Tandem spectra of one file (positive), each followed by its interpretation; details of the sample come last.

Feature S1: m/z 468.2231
109.0650(270) (C7H9O+) | 119.0857(263) (C9H11+) | 137.0598(551) (C8H9O2+) | 155.0706(547) (C8H11O3+) | 253.1235(274) (C17H17O2+) | 267.1385(302) | 285.1119(259) | 290.2481(999) (C19H32NO+) | 295.1329(367) | 299.1278(325) | 313.1435(392) | 327.1594(375) (C20H23O4+) | 331.1545(299) (C19H23O5+) | 341.1387(502) (C20H21O5+) | 355.1538(508) (C21H23O5+) | 359.1490(421) (C20H23O6+) | 373.1650(681) (C21H25O6+ loss of C2H9NO3) | 383.1476(360) | 387.1811(326) (C22H27O6+ loss of CH7NO3) | 391.1786(365) | 401.1592(649) (C22H25O7+ loss of CH9NO2) | 405.1957(277) | 415.1678(334) | 419.1291(262) | 419.1750(690) | 433.1852(696) (C23H29O8+ loss of H2O + NH3) | 450.3735(528) | 451.1987(504)
Which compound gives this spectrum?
The ion is C23H34NO9+. Elutes at 445 s.

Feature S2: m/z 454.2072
119.0857(397) (C9H11+) | 165.0913(561) (C10H13O2+) | 271.1331(336) (C17H19O3+) | 281.1176(362) | 285.1125(360) | 299.1279(575) | 313.1437(484) (C19H21O4+) | 317.1387(438) (C18H21O5+) | 327.1228(584) (C19H19O5+) | 327.1598(390) (C20H23O4+) | 331.1544(393) (C19H23O5+) | 341.1382(430) (C20H21O5+) | 341.1759(412) (C21H25O4+) | 345.1334(583) (C19H21O6+) | 359.1488(842) (C20H23O6+ loss of C2H9NO3) | 359.1867(383) (C21H27O5+ loss of CH5NO4) | 369.1704(335) | 373.1270(327) | 373.2025(338) | 377.1600(607) (C20H25O7+ loss of C2H7NO2) | 387.1432(565) (C21H23O7+ loss of CH9NO2) | 387.1815(470) | 391.1738(447) | 401.2022(372) | 405.1544(999) (C21H25O8+ loss of CH7NO) | 419.1691(646) | 419.2080(653) | 437.1749(570)
What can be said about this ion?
Likely formula C22H28O9 ([M+NH4]+, ion C22H32NO9+). Elutes at 445 s.

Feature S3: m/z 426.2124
225.1280(246) (C16H17O+) | 229.1227(305) (C15H17O2+) | 243.1380(362) (C16H19O2+) | 253.1234(325) | 257.1180(308) | 271.1335(467) | 281.1177(244) (C18H17O3+) | 285.1129(230) | 285.1490(458) (C18H21O3+) | 289.1440(304) (C17H21O4+) | 299.1284(514) (C18H19O4+) | 303.1232(256) | 303.1598(340) (C18H23O4+) | 313.1442(534) (C19H21O4+) | 317.1390(461) (C18H21O5+) | 331.1550(919) (C19H23O5+ loss of C2H9NO3) | 341.1388(275) (C20H21O5+ loss of CH11NO3) | 345.1338(284) (C19H21O6+ loss of C2H11NO2) | 345.1709(373) (C20H25O5+ loss of CH7NO3) | 349.1283(294) (C18H21O7+ loss of C3H11NO) | 349.1659(379) (C19H25O6+ loss of C2H7NO2) | 359.1500(778) (C20H23O6+ loss of CH9NO2) | 363.1816(411) (C20H27O6+ loss of CH5NO2) | 373.1652(373) (C21H25O6+ loss of 2 H2O + NH3) | 377.1220(275) | 377.1607(999) (C20H25O7+ loss of CH7NO) | 391.1759(826) (C21H27O7+ loss of H2O + NH3) | 409.1869(675) (C21H29O8+ loss of NH3)
Best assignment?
Likely formula C21H28O8 ([M+NH4]+, ion C21H32NO8+). Elutes at 444 s.

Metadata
Source given for the study: Ocean Environmental Samples
MS platform: Q Exactive
Run details: method: Q Exactive
Title: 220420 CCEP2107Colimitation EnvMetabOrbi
Tags: Ocean
